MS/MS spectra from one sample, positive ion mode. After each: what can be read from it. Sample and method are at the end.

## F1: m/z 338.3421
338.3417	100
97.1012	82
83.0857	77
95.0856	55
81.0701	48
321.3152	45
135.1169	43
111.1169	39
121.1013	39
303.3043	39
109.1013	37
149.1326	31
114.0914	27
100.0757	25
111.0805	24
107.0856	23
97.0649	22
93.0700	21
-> [M+H]+ of FA 22:1 amide, C22H43NO; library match, given at the level the spectrum supports. Compound class: fatty acid amide. Eluted at 12.4 min.
Peaks: 81.0701 = C6H9+; 83.0857 = C6H11+; 93.0700 = C7H9+; 95.0856 = C7H11+; 97.0649 = C6H9O+; 97.1012 = C7H13+; 100.0757 = C5H10NO+; 107.0856 = C8H11+; 109.1013 = C8H13+; 111.0805 = C7H11O+; 111.1169 = C8H15+; 114.0914 = C6H12NO+; 121.1013 = C9H13+; 135.1169 = C10H15+; 149.1326 = C11H17+; 303.3043 = C22H39+ (loss of H2O + NH3); 321.3152 = C22H41O+ (loss of NH3); 338.3417 = C22H44NO+ (precursor)

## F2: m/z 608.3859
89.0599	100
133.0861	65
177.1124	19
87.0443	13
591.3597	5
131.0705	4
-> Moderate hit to HO-PEG13-OH, OCCOCCOCCOCCOCCOCCOCCOCCOCCOCCOCCOCCOCCO; C26H54O14 as [M+NH4]+. The formula is firmer than the structure. Eluted at 4.6 min.
Peaks: 87.0443 = C4H7O2+; 89.0599 = C4H9O2+; 133.0861 = C6H13O3+; 177.1124 = C8H17O4+

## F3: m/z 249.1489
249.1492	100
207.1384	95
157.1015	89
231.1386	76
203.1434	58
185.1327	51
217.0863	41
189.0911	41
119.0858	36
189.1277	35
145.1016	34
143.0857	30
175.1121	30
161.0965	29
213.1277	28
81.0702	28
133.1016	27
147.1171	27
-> Best formula C15H20O3 as [M+H]+; not identified further. Eluted at 8.4 min.
Peaks: 81.0702 = C6H9+; 119.0858 = C9H11+; 133.1016 = C10H13+; 143.0857 = C11H11+; 145.1016 = C11H13+; 147.1171 = C11H15+; 157.1015 = C12H13+ (loss of C3H8O3); 161.0965 = C11H13O+ (loss of C4H8O2); 175.1121 = C12H15O+ (loss of C3H6O2); 185.1327 = C14H17+ (loss of CH2O2 + H2O); 189.0911 = C12H13O2+ (loss of C3H8O); 189.1277 = C13H17O+ (loss of C2H4O2); 203.1434 = C14H19O+ (loss of CH2O2); 207.1384 = C13H19O2+ (loss of C2H2O); 213.1277 = C15H17O+ (loss of 2 H2O); 231.1386 = C15H19O2+ (loss of H2O); 249.1492 = C15H21O3+ (precursor)

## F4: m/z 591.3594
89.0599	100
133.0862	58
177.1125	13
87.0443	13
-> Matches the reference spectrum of HO-PEG13-OH. Formula C26H54O14, ion [M+H]+, structure OCCOCCOCCOCCOCCOCCOCCOCCOCCOCCOCCOCCOCCO. Regioisomers cannot be ruled out by MS2. Eluted at 4.6 min.
Peaks: 87.0443 = C4H7O2+; 89.0599 = C4H9O2+ (piece *CCOCCO); 133.0862 = C6H13O3+ (piece *CCOCCOCCO); 177.1125 = C8H17O4+ (piece *CCOCCOCCOCCO)

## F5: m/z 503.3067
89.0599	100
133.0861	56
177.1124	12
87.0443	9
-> [M+H]+ of undecaethylene glycol (C22H46O12); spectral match. OCCOCCOCCOCCOCCOCCOCCOCCOCCOCCOCCO A positional isomer or stereoisomer could give the same spectrum. Class: Organic oxygen compounds / Organooxygen compounds. Eluted at 4.3 min.
Peaks: 87.0443 = C4H7O2+; 89.0599 = C4H9O2+ (piece *CCOCCO); 133.0861 = C6H13O3+ (piece *CCOCCOCCO); 177.1124 = C8H17O4+ (piece *CCOCCOCCOCCO)

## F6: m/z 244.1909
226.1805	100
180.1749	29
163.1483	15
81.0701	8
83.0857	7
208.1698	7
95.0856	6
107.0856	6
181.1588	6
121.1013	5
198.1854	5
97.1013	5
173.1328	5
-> N-Undecanoylglycine, C13H25NO3, [M+H]+, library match (level 2). SMILES CCCCCCCCCCC(=O)NCC(=O)O The spectrum does not place double bonds or branches. Compound class: Carboxylic acids and derivatives. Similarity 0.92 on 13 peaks. Eluted at 7.4 min.
Peaks: 81.0701 = C6H9+; 83.0857 = C6H11+; 95.0856 = C7H11+; 97.1013 = C7H13+; 107.0856 = C8H11+; 121.1013 = C9H13+; 163.1483 = C12H19+ (loss of CH7NO3); 173.1328 = C13H17+ (loss of H9NO3); 180.1749 = C12H22N+ (loss of CH2O2 + H2O); 181.1588 = C12H21O+ (loss of CH5NO2); 198.1854 = C12H24NO+ (loss of CH2O2); 226.1805 = C13H24NO2+ (loss of H2O)

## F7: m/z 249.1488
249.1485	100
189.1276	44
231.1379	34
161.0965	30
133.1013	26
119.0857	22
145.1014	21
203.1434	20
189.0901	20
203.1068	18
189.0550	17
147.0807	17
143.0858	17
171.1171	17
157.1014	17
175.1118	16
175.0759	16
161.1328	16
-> Best formula C15H20O3 as [M+H]+; not identified further. Eluted at 6.7 min.
Peaks: 119.0857 = C9H11+; 133.1013 = C10H13+; 143.0858 = C11H11+; 145.1014 = C11H13+; 147.0807 = C10H11O+; 157.1014 = C12H13+ (loss of C3H8O3); 161.0965 = C11H13O+ (loss of C4H8O2); 161.1328 = C12H17+ (loss of C3H4O3); 171.1171 = C13H15+ (loss of C2H6O3); 175.0759 = C11H11O2+ (loss of C4H10O); 175.1118 = C12H15O+ (loss of C3H6O2); 189.1276 = C13H17O+ (loss of C2H4O2); 203.1068 = C13H15O2+ (loss of C2H6O); 203.1434 = C14H19O+ (loss of CH2O2); 231.1379 = C15H19O2+ (loss of H2O); 249.1485 = C15H21O3+ (precursor)

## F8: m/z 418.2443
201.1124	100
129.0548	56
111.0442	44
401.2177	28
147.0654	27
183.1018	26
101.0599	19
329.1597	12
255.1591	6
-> C20H32O8, [M+NH4]+: (AA-BD)2 cylic or an isomer (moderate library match). O=C1CCCCC(=O)OCCCCOC(=O)CCCCC(=O)OCCCCO1. Eluted at 9.5 min.
Peaks: 101.0599 = C5H9O2+; 111.0442 = C6H7O2+; 129.0548 = C6H9O3+; 147.0654 = C6H11O4+; 183.1018 = C10H15O3+; 201.1124 = C10H17O4+; 255.1591 = C14H23O4+; 401.2177 = C20H33O8+ (loss of NH3)

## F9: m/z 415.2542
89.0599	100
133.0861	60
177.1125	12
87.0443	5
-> Level 3: C18H38O10 | [M+H]+ | Nonaethylene glycol or isomer | OCCOCCOCCOCCOCCOCCOCCOCCOCCO. Belongs to Organooxygen compounds. Eluted at 3.8 min.
Peaks: 87.0443 = C4H7O2+; 89.0599 = C4H9O2+; 133.0861 = C6H13O3+; 177.1125 = C8H17O4+

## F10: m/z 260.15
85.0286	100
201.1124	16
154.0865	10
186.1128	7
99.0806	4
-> Level 3: CAR 5:1;O | C12H21NO5 | [M+H]+. Eluted at 4.5 min.
Peaks: 85.0286 = C4H5O2+; 99.0806 = C6H11O+; 154.0865 = C8H12NO2+; 186.1128 = C9H16NO3+ (loss of C3H6O2); 201.1124 = C10H17O4+ (loss of C2H5NO)

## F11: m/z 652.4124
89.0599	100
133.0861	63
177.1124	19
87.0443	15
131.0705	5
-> [M+NH4]+ of C28H58O15. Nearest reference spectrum HO-PEG14-OH, O(CCOCCOCCO)CCOCCOCCOCCOCCOCCOCCOCCOCCOCCOCCO; the fit is partial, so an isomer is as likely. Eluted at 4.7 min.
Peaks: 87.0443 = C4H7O2+; 89.0599 = C4H9O2+; 131.0705 = C6H11O3+; 133.0861 = C6H13O3+; 177.1124 = C8H17O4+

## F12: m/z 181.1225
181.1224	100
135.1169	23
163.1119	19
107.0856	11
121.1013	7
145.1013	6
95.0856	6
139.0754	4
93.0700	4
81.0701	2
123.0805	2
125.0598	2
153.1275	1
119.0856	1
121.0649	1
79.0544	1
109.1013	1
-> Putatively Dihydroactinidiolide (C11H16O2, [M+H]+): CC1(C)CCCC2(C)OC(=O)C=C12 Stereochemistry is not determined. Class: Benzofurans. Eluted at 7.8 min.
Peaks: 79.0544 = C6H7+; 81.0701 = C6H9+; 93.0700 = C7H9+ (loss of C4H8O2); 95.0856 = C7H11+ (loss of C4H6O2); 107.0856 = C8H11+ (loss of C3H6O2); 109.1013 = C8H13+ (loss of C3H4O2); 119.0856 = C9H11+ (loss of C2H6O2); 121.0649 = C8H9O+ (loss of C3H8O); 121.1013 = C9H13+ (loss of C2H4O2); 123.0805 = C8H11O+ (loss of C3H6O); 125.0598 = C7H9O2+ (loss of C4H8); 135.1169 = C10H15+ (loss of CH2O2); 139.0754 = C8H11O2+ (loss of C3H6); 145.1013 = C11H13+ (loss of 2 H2O); 153.1275 = C10H17O+ (loss of CO); 163.1119 = C11H15O+ (loss of H2O); 181.1224 = C11H17O2+ (precursor)

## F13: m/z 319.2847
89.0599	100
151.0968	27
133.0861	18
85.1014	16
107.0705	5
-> Formula C18H38O4, ion [M+H]+. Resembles Triethylene Glycol Monododecyl Ether (CCCCCCCCCCCCOCCOCCOCCO) but not peak for peak; possibly an isomer. The spectrum does not place double bonds or branches. Eluted at 10.9 min.
Peaks: 85.1014 = C6H13+; 107.0705 = C4H11O3+; 151.0968 = C6H15O4+

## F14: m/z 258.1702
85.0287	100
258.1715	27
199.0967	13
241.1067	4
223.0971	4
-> Level 3: CAR 6:1 | C13H23NO4 | [M+H]+. The chain is known only by its carbons and double bonds. Eluted at 3.9 min.
Peaks: 85.0287 = C4H5O2+; 199.0967 = C10H15O4+ (loss of C3H9N); 258.1715 = C13H24NO4+ (precursor)

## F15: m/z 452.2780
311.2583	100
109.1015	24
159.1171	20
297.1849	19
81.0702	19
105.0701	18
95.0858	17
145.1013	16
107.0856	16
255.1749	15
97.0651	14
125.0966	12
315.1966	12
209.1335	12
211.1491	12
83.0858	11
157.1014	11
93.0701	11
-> Lipid: LPE 16:1 (C21H42NO7P, [M+H]+). The chain is known only by its carbons and double bonds. Eluted at 9.8 min.
Peaks: 81.0702 = C6H9+; 83.0858 = C6H11+; 93.0701 = C7H9+; 95.0858 = C7H11+; 97.0651 = C6H9O+; 105.0701 = C8H9+; 107.0856 = C8H11+; 109.1015 = C8H13+; 125.0966 = C8H13O+; 145.1013 = C11H13+; 157.1014 = C12H13+; 159.1171 = C12H15+; 209.1335 = C16H17+; 211.1491 = C16H19+; 255.1749 = C18H23O+; 311.2583 = C19H35O3+; 315.1966 = C20H27O3+

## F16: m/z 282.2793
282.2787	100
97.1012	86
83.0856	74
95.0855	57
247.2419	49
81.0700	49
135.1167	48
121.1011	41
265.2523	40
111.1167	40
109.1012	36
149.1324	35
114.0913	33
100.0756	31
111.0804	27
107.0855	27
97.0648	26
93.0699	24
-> Lipid FA 18:1 amide (C18H35NO, [M+H]+), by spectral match. Double-bond position and branching are not determined. Class: fatty acid amide. Eluted at 11.2 min.
Peaks: 81.0700 = C6H9+; 83.0856 = C6H11+; 93.0699 = C7H9+; 95.0855 = C7H11+; 97.0648 = C6H9O+; 97.1012 = C7H13+; 100.0756 = C5H10NO+; 107.0855 = C8H11+; 109.1012 = C8H13+; 111.0804 = C7H11O+; 111.1167 = C8H15+; 114.0913 = C6H12NO+; 121.1011 = C9H13+; 135.1167 = C10H15+; 149.1324 = C11H17+; 247.2419 = C18H31+ (loss of H2O + NH3); 265.2523 = C18H33O+ (loss of NH3); 282.2787 = C18H36NO+ (precursor)

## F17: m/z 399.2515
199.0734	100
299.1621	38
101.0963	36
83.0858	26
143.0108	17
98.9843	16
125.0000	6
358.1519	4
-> Neutral formula C18H39O7P ([M+H]+); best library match Tri(butoxyethyl)phosphate, SMILES CCCCOCCOP(=O)(OCCOCCCC)OCCOCCCC. Class: Organic phosphoric acids and derivatives. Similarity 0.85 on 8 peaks. Eluted at 10.4 min.
Peaks: 83.0858 = C6H11+; 98.9843 = H4O4P+; 101.0963 = C6H13O+ (piece *CCOCCCC); 125.0000 = C2H6O4P+; 143.0108 = C2H8O5P+; 199.0734 = C6H16O5P+; 299.1621 = C12H28O6P+ (piece *OP(=O)(OCCOCCCC)OCCOCCCC)

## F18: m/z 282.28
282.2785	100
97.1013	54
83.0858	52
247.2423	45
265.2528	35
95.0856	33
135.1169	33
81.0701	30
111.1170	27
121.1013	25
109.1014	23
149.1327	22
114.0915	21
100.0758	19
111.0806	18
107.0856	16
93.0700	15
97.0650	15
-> Lipid FA 18:1 amide (C18H35NO, [M+H]+), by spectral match. Double-bond position and branching are not determined. Belongs to fatty acid amide. Eluted at 11.7 min.
Peaks: 81.0701 = C6H9+; 83.0858 = C6H11+; 93.0700 = C7H9+; 95.0856 = C7H11+; 97.0650 = C6H9O+; 97.1013 = C7H13+; 100.0758 = C5H10NO+; 107.0856 = C8H11+; 109.1014 = C8H13+; 111.0806 = C7H11O+; 111.1170 = C8H15+; 114.0915 = C6H12NO+; 121.1013 = C9H13+; 135.1169 = C10H15+; 149.1327 = C11H17+; 247.2423 = C18H31+ (loss of H2O + NH3); 265.2528 = C18H33O+ (loss of NH3); 282.2785 = C18H36NO+ (precursor)

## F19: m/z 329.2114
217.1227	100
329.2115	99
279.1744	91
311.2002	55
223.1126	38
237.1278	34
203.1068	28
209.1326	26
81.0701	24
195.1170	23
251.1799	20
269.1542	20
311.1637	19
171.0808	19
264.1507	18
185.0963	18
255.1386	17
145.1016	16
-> No confident match or formula. Eluted at 8.8 min.

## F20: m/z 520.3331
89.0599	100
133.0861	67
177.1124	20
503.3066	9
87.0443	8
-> Level 2: undecaethylene glycol | C22H46O12 | [M+NH4]+ | OCCOCCOCCOCCOCCOCCOCCOCCOCCOCCOCCO. (Organic oxygen compounds / Organooxygen compounds). Eluted at 4.2 min.
Peaks: 87.0443 = C4H7O2+; 89.0599 = C4H9O2+ (piece *CCOCCO); 133.0861 = C6H13O3+ (piece *CCOCCOCCO); 177.1124 = C8H17O4+ (piece *CCOCCOCCOCCO); 503.3066 = C22H47O12+ (loss of NH3)

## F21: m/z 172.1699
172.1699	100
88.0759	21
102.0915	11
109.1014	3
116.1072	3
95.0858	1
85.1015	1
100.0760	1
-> [M+H]+ of C10H21NO; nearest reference CCCCCNC(=O)CCCC, or a close isomer. Eluted at 9.0 min.
Peaks: 85.1015 = C6H13+ (loss of C4H9NO); 88.0759 = C4H10NO+ (loss of C6H12); 95.0858 = C7H11+ (loss of C3H11NO); 100.0760 = C5H10NO+ (loss of C5H12); 102.0915 = C5H12NO+ (loss of C5H10); 109.1014 = C8H13+ (loss of C2H9NO); 116.1072 = C6H14NO+ (loss of C4H8); 172.1699 = C10H22NO+ (precursor)

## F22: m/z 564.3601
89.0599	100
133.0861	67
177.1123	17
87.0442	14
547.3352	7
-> Level 3: C24H50O13 | [M+NH4]+ | dodecaethylene glycol or isomer | OCCOCCOCCOCCOCCOCCOCCOCCOCCOCCOCCOCCO. Compound class: Organooxygen compounds. Eluted at 4.5 min.
Peaks: 87.0442 = C4H7O2+; 89.0599 = C4H9O2+; 133.0861 = C6H13O3+; 177.1123 = C8H17O4+; 547.3352 = C24H51O13+ (loss of NH3)

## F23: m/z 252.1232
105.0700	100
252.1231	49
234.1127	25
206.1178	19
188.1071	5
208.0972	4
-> [M+H]+ of C13H17NO4; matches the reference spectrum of O=C(O)CCC(NCCc1ccccc1)C(=O)O. Regioisomers cannot be ruled out by MS2. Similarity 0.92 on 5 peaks. Eluted at 2.8 min.
Peaks: 105.0700 = C8H9+ (piece *CCc1ccccc1); 188.1071 = C12H14NO+ (loss of CH2O2 + H2O); 206.1178 = C12H16NO2+ (loss of CH2O2); 234.1127 = C13H16NO3+ (loss of H2O); 252.1231 = C13H18NO4+ (precursor)

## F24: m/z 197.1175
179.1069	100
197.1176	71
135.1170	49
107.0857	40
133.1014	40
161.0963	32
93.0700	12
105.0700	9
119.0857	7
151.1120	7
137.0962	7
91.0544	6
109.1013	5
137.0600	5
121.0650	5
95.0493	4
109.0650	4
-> Level 2: Loliolide | C11H16O3 | [M+H]+ | OC1CC(C)(C)C2=CC(=O)OC2(C)C1 Regioisomers cannot be ruled out by MS2. (Organoheterocyclic compounds / Benzofurans). Eluted at 4.5 min.
Peaks: 91.0544 = C7H7+; 93.0700 = C7H9+; 95.0493 = C6H7O+; 105.0700 = C8H9+ (loss of C3H8O3); 107.0857 = C8H11+ (loss of C3H6O3); 109.0650 = C7H9O+ (loss of C4H8O2); 109.1013 = C8H13+ (loss of C3H4O3); 119.0857 = C9H11+ (loss of C2H6O3); 121.0650 = C8H9O+ (loss of C3H8O2); 133.1014 = C10H13+ (loss of CH2O2 + H2O); 135.1170 = C10H15+ (loss of CH2O3); 137.0600 = C8H9O2+ (loss of C3H8O); 137.0962 = C9H13O+ (loss of C2H4O2); 151.1120 = C10H15O+ (loss of CH2O2); 161.0963 = C11H13O+ (loss of 2 H2O); 179.1069 = C11H15O2+ (loss of H2O); 197.1176 = C11H17O3+ (precursor)

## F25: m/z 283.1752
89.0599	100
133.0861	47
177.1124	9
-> Neutral formula C12H26O7 ([M+H]+); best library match Hexaethylene glycol, SMILES OCCOCCOCCOCCOCCOCCO. Isomers are not excluded. Compound class: Organic oxygen compounds / Organooxygen compounds. Eluted at 2.9 min.
Peaks: 89.0599 = C4H9O2+ (piece *CCOCCO); 133.0861 = C6H13O3+ (piece *CCOCCOCCO); 177.1124 = C8H17O4+ (piece *CCOCCOCCOCCO)

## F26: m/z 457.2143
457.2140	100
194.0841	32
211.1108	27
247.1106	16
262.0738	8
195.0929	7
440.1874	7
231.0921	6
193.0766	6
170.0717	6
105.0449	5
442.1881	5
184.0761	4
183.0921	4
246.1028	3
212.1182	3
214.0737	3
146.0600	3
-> C29H24N6, [M+H]+: Sudan Black B or an isomer (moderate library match). CC1(C)Nc2cccc3c(N=Nc4ccc(N=Nc5ccccc5)c5ccccc45)ccc(c23)N1. Eluted at 11.4 min.
Peaks: 105.0449 = C6H5N2+; 170.0717 = C10H8N3+; 183.0921 = C12H11N2+; 193.0766 = C13H9N2+; 194.0841 = C13H10N2+•; 195.0929 = C13H11N2+; 211.1108 = C13H13N3+•; 212.1182 = C13H14N3+; 231.0921 = C16H11N2+; 246.1028 = C16H12N3+; 247.1106 = C16H13N3+•; 440.1874 = C29H22N5+ (loss of NH3); 457.2140 = C29H25N6+ (precursor)

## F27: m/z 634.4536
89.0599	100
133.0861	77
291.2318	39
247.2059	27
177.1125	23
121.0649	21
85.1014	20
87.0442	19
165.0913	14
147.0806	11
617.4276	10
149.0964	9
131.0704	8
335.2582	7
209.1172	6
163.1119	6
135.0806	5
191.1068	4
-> Level 2: Nonoxynol-9 | C33H60O10 | [M+NH4]+ | CCCCCCCCCc1ccc(OCCOCCOCCOCCOCCOCCOCCOCCOCCO)cc1. Class: Phenol ethers. Eluted at 10.6 min.
Peaks: 85.1014 = C6H13+ (piece *CCCCCC); 87.0442 = C4H7O2+; 89.0599 = C4H9O2+ (piece *CCOCCO); 121.0649 = C8H9O+; 131.0704 = C6H11O3+; 133.0861 = C6H13O3+ (piece *CCOCCOCCO); 135.0806 = C9H11O+; 147.0806 = C10H11O+; 149.0964 = C10H13O+; 163.1119 = C11H15O+; 165.0913 = C10H13O2+; 177.1125 = C8H17O4+ (piece *CCOCCOCCOCCO); 191.1068 = C12H15O2+; 209.1172 = C12H17O3+; 247.2059 = C17H27O+ (piece *CCOc1ccc(CCCCCCCCC)cc1); 291.2318 = C19H31O2+ (piece *CCOCCOc1ccc(CCCCCCCCC)cc1); 335.2582 = C21H35O3+ (piece *CCOCCOCCOc1ccc(CCCCCCCCC)cc1); 617.4276 = C33H61O10+ (loss of NH3)

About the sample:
Source given for the study: environmental samples
Mass spectrometer: Q Exactive
Preparation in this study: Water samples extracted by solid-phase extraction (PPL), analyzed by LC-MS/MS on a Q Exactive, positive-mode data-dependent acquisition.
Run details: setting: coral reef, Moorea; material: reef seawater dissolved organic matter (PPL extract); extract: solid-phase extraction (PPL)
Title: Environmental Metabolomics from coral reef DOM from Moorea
